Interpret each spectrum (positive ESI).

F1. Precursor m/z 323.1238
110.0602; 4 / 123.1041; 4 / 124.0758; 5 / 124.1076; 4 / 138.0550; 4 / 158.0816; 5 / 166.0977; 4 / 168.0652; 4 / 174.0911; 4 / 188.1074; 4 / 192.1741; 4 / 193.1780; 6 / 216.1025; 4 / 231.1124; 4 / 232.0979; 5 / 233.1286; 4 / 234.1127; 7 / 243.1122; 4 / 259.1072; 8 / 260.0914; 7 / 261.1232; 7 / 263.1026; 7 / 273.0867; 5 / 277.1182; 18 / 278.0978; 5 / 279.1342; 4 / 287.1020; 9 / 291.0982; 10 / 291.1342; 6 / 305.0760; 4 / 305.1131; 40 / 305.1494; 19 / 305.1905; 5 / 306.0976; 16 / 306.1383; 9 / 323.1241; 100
Peaks explained: 305.1131 C15H17N2O5+, 277.1182 C14H17N2O4+. Ion formula C15H19N2O6+; adduct and structure open. It comes off at 127 s.

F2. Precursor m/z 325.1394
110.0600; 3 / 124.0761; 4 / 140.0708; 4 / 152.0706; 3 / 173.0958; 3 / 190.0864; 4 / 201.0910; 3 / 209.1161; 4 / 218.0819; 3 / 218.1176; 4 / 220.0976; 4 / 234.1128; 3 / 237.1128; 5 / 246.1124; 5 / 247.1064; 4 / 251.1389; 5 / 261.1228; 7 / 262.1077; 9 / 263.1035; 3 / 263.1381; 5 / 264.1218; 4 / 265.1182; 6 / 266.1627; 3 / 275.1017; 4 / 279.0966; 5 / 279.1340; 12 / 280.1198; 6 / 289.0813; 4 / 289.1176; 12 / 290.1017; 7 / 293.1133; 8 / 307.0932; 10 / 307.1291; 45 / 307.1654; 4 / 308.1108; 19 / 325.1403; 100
Peaks explained: 307.1291 C15H19N2O5+, 289.1176 C15H17N2O4+, 279.1340 C14H19N2O4+. Ion formula C15H21N2O6+; adduct and structure open. It comes off at 126 s.

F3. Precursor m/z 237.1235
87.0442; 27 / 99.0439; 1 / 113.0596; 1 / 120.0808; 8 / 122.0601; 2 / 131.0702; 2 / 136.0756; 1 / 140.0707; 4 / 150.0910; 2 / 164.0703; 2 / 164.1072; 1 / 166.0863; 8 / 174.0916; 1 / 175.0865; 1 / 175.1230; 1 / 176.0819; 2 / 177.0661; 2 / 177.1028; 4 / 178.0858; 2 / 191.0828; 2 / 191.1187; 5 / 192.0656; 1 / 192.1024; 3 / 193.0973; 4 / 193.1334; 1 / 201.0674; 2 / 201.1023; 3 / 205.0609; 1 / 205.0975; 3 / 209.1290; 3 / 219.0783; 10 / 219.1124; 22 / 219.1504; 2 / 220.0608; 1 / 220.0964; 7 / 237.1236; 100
Ion formula C12H17N2O3+; adduct and structure open. It comes off at 124 s.

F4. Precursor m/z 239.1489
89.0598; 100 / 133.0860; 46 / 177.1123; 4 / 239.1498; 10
Ion formula C10H23O6+; adduct and structure open. Likely class: Organooxygen compounds. Possibly formed in the source. It comes off at 125 s.

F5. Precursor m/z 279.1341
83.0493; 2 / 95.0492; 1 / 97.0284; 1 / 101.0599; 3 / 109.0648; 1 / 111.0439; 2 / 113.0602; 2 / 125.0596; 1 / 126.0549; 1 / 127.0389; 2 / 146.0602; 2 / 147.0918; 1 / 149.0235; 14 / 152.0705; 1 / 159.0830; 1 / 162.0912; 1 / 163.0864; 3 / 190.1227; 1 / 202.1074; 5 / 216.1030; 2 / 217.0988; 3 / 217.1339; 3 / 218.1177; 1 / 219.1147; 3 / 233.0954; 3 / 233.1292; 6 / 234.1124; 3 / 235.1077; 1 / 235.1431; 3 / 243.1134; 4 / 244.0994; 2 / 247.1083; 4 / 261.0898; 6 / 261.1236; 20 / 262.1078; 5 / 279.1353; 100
Assigned ions: 261.1236 C14H17N2O3+, 149.0235 C8H5O3+. Ion formula C14H19N2O4+; adduct and structure open. It comes off at 126 s.

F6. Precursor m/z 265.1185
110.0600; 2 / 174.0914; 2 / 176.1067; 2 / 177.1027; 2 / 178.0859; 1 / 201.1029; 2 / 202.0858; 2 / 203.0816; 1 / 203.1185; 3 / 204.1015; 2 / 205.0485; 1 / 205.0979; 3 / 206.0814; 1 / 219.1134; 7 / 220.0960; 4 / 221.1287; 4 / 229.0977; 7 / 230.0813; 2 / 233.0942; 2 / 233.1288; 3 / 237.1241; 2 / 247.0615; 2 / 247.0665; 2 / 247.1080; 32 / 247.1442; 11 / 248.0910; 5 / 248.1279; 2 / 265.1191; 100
Ion formula C13H17N2O4+; adduct and structure open. It comes off at 128 s.

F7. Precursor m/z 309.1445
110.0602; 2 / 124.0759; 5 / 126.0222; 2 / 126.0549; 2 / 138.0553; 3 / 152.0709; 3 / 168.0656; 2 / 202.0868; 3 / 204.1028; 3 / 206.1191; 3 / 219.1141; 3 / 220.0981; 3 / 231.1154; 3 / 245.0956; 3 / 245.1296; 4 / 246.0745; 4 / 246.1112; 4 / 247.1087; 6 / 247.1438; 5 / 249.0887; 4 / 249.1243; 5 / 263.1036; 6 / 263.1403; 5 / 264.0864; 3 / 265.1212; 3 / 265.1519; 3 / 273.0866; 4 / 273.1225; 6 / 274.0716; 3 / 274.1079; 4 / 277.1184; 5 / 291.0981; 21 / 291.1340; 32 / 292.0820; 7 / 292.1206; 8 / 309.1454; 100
Ion formula C15H21N2O5+; adduct and structure open. It comes off at 128 s.

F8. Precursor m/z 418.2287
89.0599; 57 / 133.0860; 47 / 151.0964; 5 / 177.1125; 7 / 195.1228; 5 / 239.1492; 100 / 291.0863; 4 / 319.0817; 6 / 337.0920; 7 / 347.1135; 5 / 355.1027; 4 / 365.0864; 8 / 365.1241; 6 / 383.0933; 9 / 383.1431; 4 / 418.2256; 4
Fragment formulas: 239.1492 C10H23O6+, 133.0860 C6H13O3+, 89.0599 C4H9O2+. C16H36NO11+; most likely C16H32O11 as [M+NH4]+. No structure assigned. Likely class: Organooxygen compounds. It comes off at 125 s.
Ranked candidates for C16H32O11 [M+NH4]+: OCCOCCOCCOCCOCCOC1OC(CO)C(O)C(O)C1O (in silico) 0.20; something else 0.80

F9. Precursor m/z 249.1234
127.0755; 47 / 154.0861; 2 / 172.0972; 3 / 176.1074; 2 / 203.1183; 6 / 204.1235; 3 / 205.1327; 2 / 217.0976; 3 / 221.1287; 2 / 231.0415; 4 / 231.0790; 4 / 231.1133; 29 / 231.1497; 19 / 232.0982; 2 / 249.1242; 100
Ion formula C13H17N2O3+; adduct and structure open. It comes off at 125 s.

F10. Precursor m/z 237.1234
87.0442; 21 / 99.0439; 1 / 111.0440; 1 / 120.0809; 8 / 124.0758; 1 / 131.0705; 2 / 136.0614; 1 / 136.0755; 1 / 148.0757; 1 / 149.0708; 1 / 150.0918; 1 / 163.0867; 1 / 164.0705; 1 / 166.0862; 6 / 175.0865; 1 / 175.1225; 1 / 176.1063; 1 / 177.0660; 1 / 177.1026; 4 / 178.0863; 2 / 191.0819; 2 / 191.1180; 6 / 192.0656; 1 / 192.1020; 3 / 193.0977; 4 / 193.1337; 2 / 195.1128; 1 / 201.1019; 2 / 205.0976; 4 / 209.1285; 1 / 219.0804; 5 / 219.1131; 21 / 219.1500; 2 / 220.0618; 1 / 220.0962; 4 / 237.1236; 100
Ion formula C12H17N2O3+; adduct and structure open. It comes off at 131 s.

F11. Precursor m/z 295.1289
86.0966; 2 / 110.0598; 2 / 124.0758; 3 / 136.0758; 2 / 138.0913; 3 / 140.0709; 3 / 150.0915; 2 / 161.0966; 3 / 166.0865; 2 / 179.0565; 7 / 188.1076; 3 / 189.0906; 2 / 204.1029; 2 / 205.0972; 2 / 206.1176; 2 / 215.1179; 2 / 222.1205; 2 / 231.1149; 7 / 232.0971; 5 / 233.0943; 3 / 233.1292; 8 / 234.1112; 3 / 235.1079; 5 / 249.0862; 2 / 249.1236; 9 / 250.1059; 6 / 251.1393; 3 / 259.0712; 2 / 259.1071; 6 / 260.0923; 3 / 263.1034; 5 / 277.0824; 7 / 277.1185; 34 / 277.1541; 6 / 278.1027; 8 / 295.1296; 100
Fragments: 277.1185 C14H17N2O4+, 249.1236 C13H17N2O3+. Ion formula C14H19N2O5+; adduct and structure open. It comes off at 122 s.

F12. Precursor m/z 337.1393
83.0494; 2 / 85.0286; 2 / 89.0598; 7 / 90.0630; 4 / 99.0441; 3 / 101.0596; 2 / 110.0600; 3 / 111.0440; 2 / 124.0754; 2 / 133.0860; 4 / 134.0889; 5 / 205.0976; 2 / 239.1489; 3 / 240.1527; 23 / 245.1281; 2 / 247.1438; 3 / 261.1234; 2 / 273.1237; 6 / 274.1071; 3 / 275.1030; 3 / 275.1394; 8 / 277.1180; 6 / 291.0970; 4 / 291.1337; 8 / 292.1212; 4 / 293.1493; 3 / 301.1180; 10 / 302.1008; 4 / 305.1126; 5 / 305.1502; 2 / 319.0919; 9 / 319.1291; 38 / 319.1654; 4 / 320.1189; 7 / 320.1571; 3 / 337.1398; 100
Assigned ions: 319.1291 C16H19N2O5+, 301.1180 C16H17N2O4+. Ion formula C16H21N2O6+; adduct and structure open. It comes off at 125 s.

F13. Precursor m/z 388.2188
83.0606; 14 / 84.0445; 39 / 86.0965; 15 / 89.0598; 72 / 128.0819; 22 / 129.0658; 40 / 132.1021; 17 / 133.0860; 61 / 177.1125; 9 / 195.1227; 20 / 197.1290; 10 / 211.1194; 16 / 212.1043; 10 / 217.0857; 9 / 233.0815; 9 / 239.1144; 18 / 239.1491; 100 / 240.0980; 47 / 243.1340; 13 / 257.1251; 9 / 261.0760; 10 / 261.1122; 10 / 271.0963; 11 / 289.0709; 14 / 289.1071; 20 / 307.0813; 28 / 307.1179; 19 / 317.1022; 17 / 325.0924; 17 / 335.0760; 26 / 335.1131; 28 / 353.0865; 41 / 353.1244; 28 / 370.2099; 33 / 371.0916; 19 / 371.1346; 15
Fragments: 240.0980 C10H14N3O4+, 239.1491 C10H23O6+, 133.0860 C6H13O3+, 89.0598 C4H9O2+. C16H30N5O6+; most likely C16H29N5O6 as [M+H]+. No structure assigned. It comes off at 129 s.

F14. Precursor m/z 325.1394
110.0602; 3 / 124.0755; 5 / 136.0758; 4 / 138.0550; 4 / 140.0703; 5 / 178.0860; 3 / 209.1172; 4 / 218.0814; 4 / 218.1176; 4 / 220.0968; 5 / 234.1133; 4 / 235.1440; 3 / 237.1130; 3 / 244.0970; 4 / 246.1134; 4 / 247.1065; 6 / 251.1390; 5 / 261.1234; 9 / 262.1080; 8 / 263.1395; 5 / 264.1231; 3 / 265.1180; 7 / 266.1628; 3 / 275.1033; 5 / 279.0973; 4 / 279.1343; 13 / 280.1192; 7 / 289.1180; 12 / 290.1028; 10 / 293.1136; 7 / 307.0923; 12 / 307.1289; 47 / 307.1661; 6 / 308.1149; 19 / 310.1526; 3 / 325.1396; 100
Peaks explained: 307.1289 C15H19N2O5+, 290.1028 C15H16NO5+, 289.1180 C15H17N2O4+, 279.1343 C14H19N2O4+, 262.1080 C14H16NO4+, 261.1234 C14H17N2O3+. Ion formula C15H21N2O6+; adduct and structure open. It comes off at 132 s.

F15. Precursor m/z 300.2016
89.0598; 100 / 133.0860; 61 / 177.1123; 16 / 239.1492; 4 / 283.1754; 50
[M+NH4]+ of C12H26O7: Hexaethylene glycol, OCCOCCOCCOCCOCCOCCO. Likely class: Organooxygen compounds. It comes off at 129 s.
Ranked candidates for C12H26O7 [M+NH4]+: Hexaethylene glycol, OCCOCCOCCOCCOCCOCCO 0.95; something else 0.05

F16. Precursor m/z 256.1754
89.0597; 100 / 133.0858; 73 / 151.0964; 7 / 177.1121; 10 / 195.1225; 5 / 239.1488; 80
Assigned ions: 239.1488 C10H23O6+, 195.1225 C8H19O5+, 177.1121 C8H17O4+, 151.0964 C6H15O4+, 133.0858 C6H13O3+, 89.0597 C4H9O2+. [M+NH4]+ of C10H22O6: pentaethylene glycol, OCCOCCOCCOCCOCCO. Likely class: Organooxygen compounds. It comes off at 129 s.
Ranked candidates for C10H22O6 [M+NH4]+: pentaethylene glycol, OCCOCCOCCOCCOCCO 0.91; something else 0.09

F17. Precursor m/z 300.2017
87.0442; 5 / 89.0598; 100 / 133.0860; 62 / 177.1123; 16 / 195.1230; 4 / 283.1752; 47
Assigned ions: 283.1752 C12H27O7+, 195.1230 C8H19O5+, 133.0860 C6H13O3+, 89.0598 C4H9O2+, 87.0442 C4H7O2+. [M+NH4]+ of C12H26O7: Hexaethylene glycol, OCCOCCOCCOCCOCCOCCO. Likely class: Organooxygen compounds. It comes off at 123 s.
Ranked candidates for C12H26O7 [M+NH4]+: Hexaethylene glycol, OCCOCCOCCOCCOCCOCCO 0.95; something else 0.05

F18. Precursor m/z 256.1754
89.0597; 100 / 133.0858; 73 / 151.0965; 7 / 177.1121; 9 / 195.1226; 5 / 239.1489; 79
[M+NH4]+ of C10H22O6: pentaethylene glycol, OCCOCCOCCOCCOCCO. Likely class: Organooxygen compounds. It comes off at 123 s.
Ranked candidates for C10H22O6 [M+NH4]+: pentaethylene glycol, OCCOCCOCCOCCOCCO 0.91; something else 0.09

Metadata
Source given for the study: Ocean Environmental Samples
Mass spectrometer: Q Exactive
This injection: method: Q Exactive LC-MS
Study: 220420 PlumesBlooms EnvMetabOrbi
MassIVE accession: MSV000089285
